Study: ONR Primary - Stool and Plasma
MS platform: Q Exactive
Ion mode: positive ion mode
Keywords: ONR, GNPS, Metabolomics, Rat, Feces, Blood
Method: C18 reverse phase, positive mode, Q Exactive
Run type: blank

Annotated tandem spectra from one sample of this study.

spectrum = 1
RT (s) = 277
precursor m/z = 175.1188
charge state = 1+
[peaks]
56.965 / 5
60.056 / 83
69.070 / 3
70.066 / 100 "C4H8N+"
72.081 / 8 "C4H10N+"
81.071 / 5
91.055 / 12
93.071 / 4
95.086 / 4
105.070 / 15
107.049 / 3
112.087 / 9 "C5H10N3+ (loss of CH5NO2)"
115.054 / 4
116.071 / 65 "C5H10NO2+ (*CCCC(N)C(=O)O)"
119.086 / 21
129.070 / 5
130.097 / 24 "C5H12N3O+ (loss of CH3NO)"
131.085 / 5
133.064 / 4
133.101 / 17
142.077 / 3
147.080 / 9
147.116 / 5
157.101 / 11
158.093 / 23 "C6H12N3O2+ (loss of NH3)"
160.051 / 6
175.120 / 72 "C6H15N4O2+ precursor"
$$$$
C6H14N4O2, seen as [M+H]+; assigned to Arginine, NC(N)=NCCCC(N)C(=O)O. Class: Carboxylic acids and derivatives.
Structure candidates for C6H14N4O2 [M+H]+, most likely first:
  Arginine, NC(N)=NCCCC(N)C(=O)O, p=0.90
  other, p=0.10

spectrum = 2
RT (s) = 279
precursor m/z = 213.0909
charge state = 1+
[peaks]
91.055 / 10 "C7H7+"
103.055 / 7 "C8H7+"
107.049 / 40 "C7H7O+"
121.028 / 6 "C7H5O2+ (loss of C7H8)"
135.044 / 100 "C8H7O2+ (loss of C6H6)"
136.047 / 4
167.086 / 9 "C13H11+ (loss of CH2O2)"
195.080 / 5 "C14H11O+ (loss of H2O)"
213.091 / 92 "C14H13O2+ precursor"
$$$$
The ion is C14H13O2+.

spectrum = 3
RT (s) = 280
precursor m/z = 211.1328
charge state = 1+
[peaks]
55.055 / 15 "C4H7+"
67.055 / 16 "C5H7+"
69.071 / 8 "C5H9+"
79.055 / 18 "C6H7+"
81.034 / 100 "C5H5O+"
81.070 / 23 "C6H9+"
83.050 / 33 "C5H7O+"
83.086 / 44 "C6H11+"
91.055 / 20 "C7H7+"
93.070 / 15 "C7H9+"
95.050 / 36 "C6H7O+"
95.086 / 8 "C7H11+"
97.102 / 10 "C7H13+"
105.070 / 18 "C8H9+"
107.050 / 7 "C7H7O+"
107.086 / 8 "C8H11+"
111.081 / 16 "C7H11O+"
119.086 / 20 "C9H11+ (loss of C3H8O3)"
121.101 / 10 "C9H13+ (loss of C3H6O3)"
129.070 / 12 "C10H9+ (loss of C2H10O3)"
131.086 / 14 "C10H11+ (loss of C2H8O3)"
133.101 / 14 "C10H13+ (loss of C2H6O3)"
147.117 / 21 "C11H15+ (loss of CH2O2 + H2O)"
149.096 / 9 "C10H13O+ (loss of C2H6O2)"
157.101 / 24 "C12H13+ (loss of 3 H2O)"
175.112 / 26 "C12H15O+ (loss of 2 H2O)"
193.122 / 56 "C12H17O2+ (loss of H2O)"
211.133 / 22 "C12H19O3+ precursor"
$$$$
The ion is C12H19O3+.

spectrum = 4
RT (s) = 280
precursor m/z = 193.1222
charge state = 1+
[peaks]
55.055 / 7 "C4H7+"
67.055 / 13 "C5H7+"
79.055 / 15 "C6H7+"
81.034 / 100 "C5H5O+"
81.070 / 13 "C6H9+"
83.086 / 18 "C6H11+"
91.055 / 17 "C7H7+"
93.070 / 9 "C7H9+"
95.050 / 45 "C6H7O+ (loss of C6H10O)"
105.070 / 37 "C8H9+ (loss of C4H8O2)"
107.049 / 12 "C7H7O+ (loss of C5H10O)"
107.086 / 5 "C8H11+ (loss of C4H6O2)"
109.065 / 7 "C7H9O+ (loss of C5H8O)"
111.081 / 5 "C7H11O+ (loss of C5H6O)"
115.055 / 6 "C9H7+ (loss of C3H10O2)"
119.086 / 12 "C9H11+ (loss of C3H6O2)"
129.070 / 11 "C10H9+ (loss of C2H8O2)"
131.086 / 11 "C10H11+ (loss of C2H6O2)"
133.065 / 44 "C9H9O+ (loss of C3H8O)"
133.101 / 10 "C10H13+ (loss of C2H4O2)"
135.044 / 14 "C8H7O2+ (loss of C4H10)"
147.081 / 5 "C10H11O+ (loss of C2H6O)"
147.117 / 13 "C11H15+ (loss of CH2O2)"
149.096 / 6 "C10H13O+ (loss of C2H4O)"
157.102 / 12 "C12H13+ (loss of 2 H2O)"
161.060 / 45
175.112 / 12 "C12H15O+ (loss of H2O)"
193.122 / 29 "C12H17O2+ precursor"
$$$$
The ion is C12H17O2+. Co-elutes with 3, which gives this ion as a fragment: possibly formed in the source.

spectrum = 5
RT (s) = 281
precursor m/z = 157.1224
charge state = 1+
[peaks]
55.055 / 45 "C4H7+"
57.034 / 8 "C3H5O+"
57.071 / 13 "C4H9+"
67.055 / 16 "C5H7+ (loss of C4H10O2)"
69.034 / 6 "C4H5O+ (loss of C5H12O)"
69.071 / 100 "C5H9+ (loss of C4H8O2)"
71.050 / 6 "C4H7O+ (loss of C5H10O)"
71.086 / 18 "C5H11+ (loss of C4H6O2)"
73.065 / 4 "C4H9O+ (loss of C5H8O)"
79.055 / 26 "C6H7+ (loss of C3H10O2)"
81.070 / 23 "C6H9+ (loss of C3H8O2)"
83.050 / 66 "C5H7O+ (loss of C4H10O)"
83.086 / 7 "C6H11+ (loss of C3H6O2)"
93.070 / 52 "C7H9+ (loss of C2H8O2)"
95.086 / 28 "C7H11+ (loss of C2H6O2)"
97.065 / 27 "C6H9O+ (loss of C3H8O)"
97.102 / 44 "C7H13+ (loss of C2H4O2)"
99.081 / 9 "C6H11O+ (loss of C3H6O)"
102.092 / 12
111.117 / 5 "C8H15+ (loss of CH2O2)"
115.964 / 14
121.101 / 25 "C9H13+ (loss of 2 H2O)"
125.003 / 9
129.070 / 8
133.975 / 8
139.112 / 51 "C9H15O+ (loss of H2O)"
142.078 / 4
157.122 / 38 "C9H17O2+ precursor"
$$$$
C9H17O2+; most likely C9H16O2 as [M+H]+. No structure assigned.

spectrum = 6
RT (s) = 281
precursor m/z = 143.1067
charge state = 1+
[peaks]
55.019 / 11 "C3H3O+ (loss of C5H12O)"
55.055 / 5 "C4H7+ (loss of C4H8O2)"
71.050 / 4 "C4H7O+ (loss of C4H8O)"
73.029 / 100 "C3H5O2+ (loss of C5H10)"
79.019 / 13
84.960 / 16
88.024 / 10
102.971 / 5
120.024 / 7
143.107 / 5 "C8H15O2+ precursor"
$$$$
The ion is C8H15O2+.

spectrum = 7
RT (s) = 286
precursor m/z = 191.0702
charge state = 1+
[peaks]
81.070 / 4
91.055 / 7 "C7H7+"
93.070 / 7 "C7H9+ (loss of C4H2O3)"
95.050 / 5 "C6H7O+ (loss of C5H4O2)"
103.055 / 63 "C8H7+ (loss of C3H4O3)"
104.058 / 4
105.071 / 7 "C8H9+ (loss of C3H2O3)"
107.049 / 6 "C7H7O+ (loss of C4H4O2)"
107.086 / 6 "C8H11+ (loss of C3O3)"
117.070 / 8 "C9H9+ (loss of C2H2O3)"
118.042 / 29 "C8H6O+•"
130.041 / 11 "C9H6O+•"
131.049 / 75 "C9H7O+ (loss of C2H4O2)"
131.086 / 9
133.101 / 8
135.080 / 11 "C9H11O+ (loss of C2O2)"
145.065 / 5 "C10H9O+ (loss of CH2O2)"
145.101 / 6
146.037 / 4
148.052 / 30 "C9H8O2+•"
163.075 / 47 "C10H11O2+ (loss of CO)"
163.112 / 6
167.977 / 4
173.060 / 12 "C11H9O2+ (loss of H2O)"
173.096 / 5
173.132 / 10
176.047 / 43 "C10H8O3+•"
191.070 / 100 "C11H11O3+ precursor"
$$$$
The ion is C11H11O3+.

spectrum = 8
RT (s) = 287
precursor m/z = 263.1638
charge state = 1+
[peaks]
67.055 / 14 "C5H7+"
69.071 / 6 "C5H9+"
79.055 / 9 "C6H7+"
81.070 / 14 "C6H9+"
91.055 / 7 "C7H7+"
93.070 / 14 "C7H9+"
95.050 / 8 "C6H7O+"
95.086 / 11 "C7H11+"
97.065 / 8 "C6H9O+"
105.070 / 10 "C8H9+"
107.086 / 13 "C8H11+"
109.065 / 9 "C7H9O+"
109.102 / 14 "C8H13+"
119.086 / 12 "C9H11+"
121.101 / 19 "C9H13+"
123.044 / 100 "C7H7O2+"
124.048 / 7
133.101 / 17 "C10H13+"
135.117 / 19 "C10H15+"
147.081 / 20 "C10H11O+"
147.117 / 15 "C11H15+"
159.081 / 7 "C11H11O+"
161.096 / 12 "C11H13O+"
165.091 / 9 "C10H13O2+ (loss of C6H10O)"
175.112 / 7 "C12H15O+ (loss of C4H8O2)"
189.164 / 18 "C14H21+ (loss of C2H2O3)"
217.159 / 19 "C15H21O+ (loss of CH2O2)"
263.163 / 52 "C16H23O3+ precursor"
$$$$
The ion is C16H23O3+.

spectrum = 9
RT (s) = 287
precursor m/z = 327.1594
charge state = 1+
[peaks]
59.050 / 25 "C3H7O+"
71.049 / 5 "C4H7O+"
83.086 / 4 "C6H11+"
93.070 / 4 "C7H9+"
97.102 / 5 "C7H13+"
99.081 / 5 "C6H11O+"
107.086 / 6 "C8H11+"
109.065 / 5 "C7H9O+"
119.025 / 4
137.060 / 15 "C8H9O2+"
139.075 / 4 "C8H11O2+"
195.116 / 4
208.088 / 8
223.111 / 36 "C16H15O+"
235.076 / 6
241.122 / 5 "C16H17O2+ (loss of C4H6O2)"
244.903 / 4
249.092 / 6 "C17H13O2+ (loss of C3H10O2)"
263.145 / 4
267.102 / 5 "C17H15O3+ (loss of C3H8O)"
277.086 / 7
281.153 / 83 "C19H21O2+ (loss of CH2O2)"
282.157 / 11
283.169 / 17 "C19H23O2+ (loss of CO2)"
291.197 / 7
299.164 / 100 "C19H23O3+ (loss of CO)"
300.168 / 8
327.159 / 51 "C20H23O4+ precursor"
$$$$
The ion is C20H23O4+.
Structure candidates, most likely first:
  CC12CCCC3(C)C1=C(OC2=O)C(=O)c1cc(C(C)(C)O)ccc13 as [M+H]+, p=0.32
  Cc1c2c3c(cc(=O)c1C)CCC14C(=O)OC(CC1C)C(C2)C34O as [M+H]+, p=0.06
  CC1(C(=O)O)CCCC2(C)C1=C(O)C(=O)c1cc(C(C)(C)O)ccc12 as [M+H-H2O]+, p=0.05
  Cc1cc(=O)c(C)c2c3c1CC1C4CC(C)C(CC2)(C(=O)O4)C31O as [M+H]+, p=0.05
  other, p=0.52

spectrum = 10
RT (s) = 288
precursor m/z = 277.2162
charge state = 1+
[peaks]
55.055 / 11 "C4H7+"
67.055 / 19 "C5H7+"
69.071 / 16 "C5H9+"
79.055 / 23 "C6H7+"
81.070 / 32 "C6H9+"
83.050 / 9 "C5H7O+"
83.086 / 12 "C6H11+"
91.055 / 9 "C7H7+"
93.070 / 40 "C7H9+"
95.050 / 9 "C6H7O+"
95.086 / 27 "C7H11+"
105.070 / 11 "C8H9+"
107.086 / 37 "C8H11+"
109.102 / 13 "C8H13+"
119.086 / 10 "C9H11+"
121.101 / 39 "C9H13+"
131.049 / 54 "C9H7O+"
131.086 / 8 "C10H11+"
133.101 / 12 "C10H13+"
135.117 / 39 "C10H15+"
145.101 / 9 "C11H13+"
147.116 / 9 "C11H15+"
149.096 / 8 "C10H13O+"
149.132 / 24 "C11H17+"
161.133 / 11 "C12H17+"
259.171 / 10
259.205 / 9
277.216 / 100 "C18H29O2+ precursor"
$$$$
The ion is C18H29O2+.

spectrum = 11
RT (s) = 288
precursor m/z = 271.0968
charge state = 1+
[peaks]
91.055 / 10 "C7H7+"
107.086 / 10 "C8H11+"
109.101 / 8
119.050 / 19 "C8H7O+"
131.049 / 10 "C9H7O+"
131.086 / 14 "C10H11+"
133.101 / 9
145.101 / 9
149.096 / 10
155.085 / 20 "C12H11+"
157.102 / 8 "C12H13+"
159.117 / 8
165.070 / 50 "C13H9+"
167.033 / 16 "C8H7O4+"
169.101 / 13 "C13H13+"
171.117 / 11 "C13H15+ (loss of C3O4)"
181.065 / 10 "C13H9O+ (loss of C3H6O3)"
183.081 / 39 "C13H11O+ (loss of C3H4O3)"
193.064 / 9 "C14H9O+ (loss of C2H6O3)"
197.096 / 9 "C14H13O+ (loss of C2H2O3)"
197.132 / 12
210.067 / 9 "C14H10O2+•"
211.076 / 35 "C14H11O2+ (loss of C2H4O2)"
211.148 / 11
213.165 / 9
221.059 / 13 "C15H9O2+ (loss of CH6O2)"
253.194 / 18
271.095 / 100 "C16H15O4+ precursor"
$$$$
The ion is C16H15O4+.

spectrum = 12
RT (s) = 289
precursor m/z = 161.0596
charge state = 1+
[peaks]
79.055 / 9 "C6H7+ (loss of C4H2O2)"
84.961 / 3
91.055 / 8 "C7H7+ (loss of C3H2O2)"
95.050 / 4
103.055 / 11 "C8H7+ (loss of C2H2O2)"
105.070 / 100 "C8H9+ (loss of C2O2)"
106.074 / 4
115.055 / 17 "C9H7+ (loss of CH2O2)"
118.041 / 4
119.086 / 10
131.049 / 4 "C9H7O+ (loss of CH2O)"
133.065 / 60 "C9H9O+ (loss of CO)"
133.101 / 5
134.068 / 3
143.061 / 5
143.085 / 3
146.036 / 4
147.045 / 4
161.060 / 34 "C10H9O2+ precursor"
$$$$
The ion is C10H9O2+.
